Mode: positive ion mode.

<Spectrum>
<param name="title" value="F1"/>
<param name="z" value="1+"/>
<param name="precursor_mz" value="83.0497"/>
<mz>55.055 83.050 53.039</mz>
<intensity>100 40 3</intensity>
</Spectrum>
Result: The ion is C5H7O+. Elutes at 0.1 min.
Annotated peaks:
- 83.050 precursor
- 55.055 C4H7+ (loss of CO)

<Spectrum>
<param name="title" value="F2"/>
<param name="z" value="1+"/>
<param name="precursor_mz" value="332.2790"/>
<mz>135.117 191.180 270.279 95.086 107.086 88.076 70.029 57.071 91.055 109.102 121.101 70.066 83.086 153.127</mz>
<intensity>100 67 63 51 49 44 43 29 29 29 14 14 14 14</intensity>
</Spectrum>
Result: The ion is C18H38NO4+. Elutes at 5.7 min.
Annotated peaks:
- 270.279 C17H36NO+ (loss of CH2O3)
- 153.127 C10H17O+
- 135.117 C10H15+
- 121.101 C9H13+
- 109.102 C8H13+
- 107.086 C8H11+
- 95.086 C7H11+
- 91.055 C7H7+
- 83.086 C6H11+
- 57.071 C4H9+

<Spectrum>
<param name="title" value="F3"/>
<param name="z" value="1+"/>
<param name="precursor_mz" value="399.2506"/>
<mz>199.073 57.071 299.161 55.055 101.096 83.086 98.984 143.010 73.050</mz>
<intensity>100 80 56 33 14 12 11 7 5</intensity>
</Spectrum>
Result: [M+H]+ of C18H39O7P: Tri(butoxyethyl)phosphate, CCCCOCCOP(=O)(OCCOCCCC)OCCOCCCC. Class: Organic phosphoric acids and derivatives. Elutes at 6.7 min.
Annotated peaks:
- 299.161 C12H28O6P+ from *OP(=O)(OCCOCCCC)OCCOCCCC
- 199.073 C6H16O5P+
- 143.010 C2H8O5P+
- 101.096 C6H13O+ from *CCOCCCC
- 98.984 H4O4P+
- 83.086 C6H11+
- 57.071 C4H9+ from *CCCC
- 55.055 C4H7+
Chance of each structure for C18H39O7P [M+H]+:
- Tri(butoxyethyl)phosphate, CCCCOCCOP(=O)(OCCOCCCC)OCCOCCCC 0.97
- not listed 0.03

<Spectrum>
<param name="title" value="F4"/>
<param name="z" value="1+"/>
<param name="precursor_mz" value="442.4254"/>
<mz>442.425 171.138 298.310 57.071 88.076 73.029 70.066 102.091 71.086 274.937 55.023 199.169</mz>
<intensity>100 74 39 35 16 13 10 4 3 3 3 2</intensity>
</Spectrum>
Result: The ion is C27H56NO3+. Class: Fatty Acyls. Elutes at 8.0 min.
Annotated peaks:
- 442.425 precursor
- 298.310 C19H40NO+
- 171.138 C10H19O2+
- 102.091 C5H12NO+
- 88.076 C4H10NO+
- 73.029 C3H5O2+
- 71.086 C5H11+
- 70.066 C4H8N+
- 57.071 C4H9+

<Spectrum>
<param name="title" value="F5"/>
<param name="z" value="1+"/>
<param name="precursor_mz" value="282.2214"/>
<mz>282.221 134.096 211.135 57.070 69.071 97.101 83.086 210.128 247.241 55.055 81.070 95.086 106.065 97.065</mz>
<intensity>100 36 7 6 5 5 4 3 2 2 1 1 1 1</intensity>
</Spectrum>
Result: The ion is C20H28N+. Elutes at 8.3 min.
Annotated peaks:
- 282.221 precursor
- 211.135 C15H17N+•
- 210.128 C15H16N+ (loss of C5H12)
- 134.096 C9H12N+
- 97.101 C7H13+
- 83.086 C6H11+
- 69.071 C5H9+
- 57.070 C4H9+
- 55.055 C4H7+
Chance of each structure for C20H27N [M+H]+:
- DBDPA, CC(C)(C)c1ccc(Nc2ccc(C(C)(C)C)cc2)cc1 0.10
- N-phenyl-4-(2,4,4-trimethylpentan-2-yl)aniline, CC(C)(C)CC(C)(C)c1ccc(Nc2ccccc2)cc1 0.05
- not listed 0.85

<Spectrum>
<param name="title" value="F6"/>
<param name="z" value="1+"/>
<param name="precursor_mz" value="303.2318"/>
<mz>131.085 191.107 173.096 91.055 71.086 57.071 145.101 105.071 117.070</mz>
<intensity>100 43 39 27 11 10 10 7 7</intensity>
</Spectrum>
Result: The ion is C20H31O2+. Elutes at 8.5 min.
Annotated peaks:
- 191.107 C12H15O2+
- 173.096 C12H13O+
- 145.101 C11H13+
- 131.085 C10H11+
- 117.070 C9H9+
- 105.071 C8H9+
- 91.055 C7H7+
- 71.086 C5H11+
- 57.071 C4H9+

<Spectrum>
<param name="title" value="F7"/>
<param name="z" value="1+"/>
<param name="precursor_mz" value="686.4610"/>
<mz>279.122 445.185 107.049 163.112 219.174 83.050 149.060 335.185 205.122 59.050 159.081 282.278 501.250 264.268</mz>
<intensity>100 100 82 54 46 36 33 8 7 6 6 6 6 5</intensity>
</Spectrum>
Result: C40H64NO8+; most likely C40H60O8 as [M+NH4]+. No structure assigned. Class: Benzene and substituted derivatives. Elutes at 8.8 min.
Annotated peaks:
- 501.250 C28H37O8+
- 445.185 C24H29O8+
- 335.185 C19H27O5+
- 282.278 C18H36NO+
- 279.122 C15H19O5+
- 264.268 C18H34N+
- 219.174 C15H23O+
- 205.122 C13H17O2+
- 163.112 C11H15O+
- 159.081 C11H11O+
- 149.060 C9H9O2+
- 107.049 C7H7O+
- 83.050 C5H7O+
- 59.050 C3H7O+
Chance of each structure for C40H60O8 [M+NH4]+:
- CC(C)(C)c1cc(CCC(=O)OCC2(COC(=O)CCc3cc(C(C)(C)C)c(O)c(C(C)(C)C)c3)COCOC2)cc(C(C)(C)C)c1O (in silico) 0.19
- CC(COC=O)(COC(=O)CCc1cc(C(C)(C)C)c(O)c(C(C)(C)C)c1)COC(=O)CCc1cc(C(C)(C)C)c(O)c(C(C)(C)C)c1 0.05
- not listed 0.76

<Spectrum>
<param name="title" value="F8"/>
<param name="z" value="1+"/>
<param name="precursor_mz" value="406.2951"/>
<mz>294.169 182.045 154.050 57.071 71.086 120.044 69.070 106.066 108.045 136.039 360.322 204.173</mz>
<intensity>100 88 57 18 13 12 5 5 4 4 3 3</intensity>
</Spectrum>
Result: C24H40NO4+; most likely C24H39NO4 as [M+H]+. No structure assigned. Elutes at 9.2 min.
Annotated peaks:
- 294.169 C16H24NO4+
- 182.045 C8H8NO4+
- 154.050 C7H8NO3+
- 120.044 C7H6NO+
- 106.066 C7H8N+
- 71.086 C5H11+
- 69.070 C5H9+
- 57.071 C4H9+
Chance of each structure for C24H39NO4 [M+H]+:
- dioctyl 5-aminobenzene-1,3-dicarboxylate, CCCCCCCCOC(=O)c1cc(N)cc(C(=O)OCCCCCCCC)c1 0.08
- bis(2-ethylhexyl) 5-aminobenzene-1,3-dicarboxylate, CCCCC(CC)COC(=O)c1cc(N)cc(C(=O)OCC(CC)CCCC)c1 0.05
- not listed 0.87

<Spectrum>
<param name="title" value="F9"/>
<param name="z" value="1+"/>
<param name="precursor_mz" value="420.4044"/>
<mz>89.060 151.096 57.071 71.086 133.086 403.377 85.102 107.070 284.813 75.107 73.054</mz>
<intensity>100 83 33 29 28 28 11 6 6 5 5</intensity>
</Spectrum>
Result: C24H54NO4+; most likely C24H50O4 as [M+NH4]+. No structure assigned. Class: Organooxygen compounds. Elutes at 9.4 min.
Annotated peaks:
- 403.377 C24H51O4+ (loss of NH3)
- 151.096 C6H15O4+
- 107.070 C4H11O3+
- 85.102 C6H13+
- 71.086 C5H11+
- 57.071 C4H9+
Chance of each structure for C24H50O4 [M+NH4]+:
- 2-[2-(2-octadecoxyethoxy)ethoxy]ethanol, CCCCCCCCCCCCCCCCCCOCCOCCOCCO 0.46
- CC(C)CCCCCCCCCCCCCCCOCCOCCOCCO (in silico) 0.06
- not listed 0.48

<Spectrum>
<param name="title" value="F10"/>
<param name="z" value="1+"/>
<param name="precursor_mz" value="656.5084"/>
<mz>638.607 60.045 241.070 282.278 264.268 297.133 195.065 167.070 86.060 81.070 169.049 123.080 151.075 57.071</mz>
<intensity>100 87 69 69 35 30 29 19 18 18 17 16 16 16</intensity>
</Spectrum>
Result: HexCer 18:1;O2/13:1, C37H69NO8, [M+H]+; hexosylceramide by its class-specific fragments. Elutes at 10.0 min.
Annotated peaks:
- 297.133 C15H21O6+
- 282.278 C18H36NO+
- 264.268 C18H34N+
- 241.070 C11H13O6+
- 195.065 C10H11O4+
- 169.049 C8H9O4+
- 167.070 C9H11O3+
- 151.075 C9H11O2+
- 123.080 C8H11O+
- 86.060 C4H8NO+
- 81.070 C6H9+
- 60.045 C2H6NO+
- 57.071 C4H9+

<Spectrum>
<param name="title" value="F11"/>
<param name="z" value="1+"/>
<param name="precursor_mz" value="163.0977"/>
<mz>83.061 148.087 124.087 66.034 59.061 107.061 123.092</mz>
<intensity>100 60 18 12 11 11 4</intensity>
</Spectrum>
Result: The ion is C8H11N4+. Elutes at 12.1 min.
Annotated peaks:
- 124.087 C6H10N3+ (loss of C2HN)
- 107.061 C6H7N2+ (loss of C2H4N2)
- 83.061 C4H7N2+ (loss of C4H4N2)
- 66.034 C4H4N+ (loss of C4H7N3)
- 59.061 C2H7N2+

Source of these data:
MS platform: Q Exactive Plus
Study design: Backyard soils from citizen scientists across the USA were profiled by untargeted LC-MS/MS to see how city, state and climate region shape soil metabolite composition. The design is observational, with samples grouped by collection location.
Run details: state: OK; method: C18 reverse phase, positive mode, Q Exactive Plus; setting: city: Newalla; material: backyard soil; extract: methanol/dichloromethane/ethyl acetate/acetonitrile 1:1:1:1
Data set: Universtiy of Oklahoma USA soils 2019
Keywords: soil, citizen science
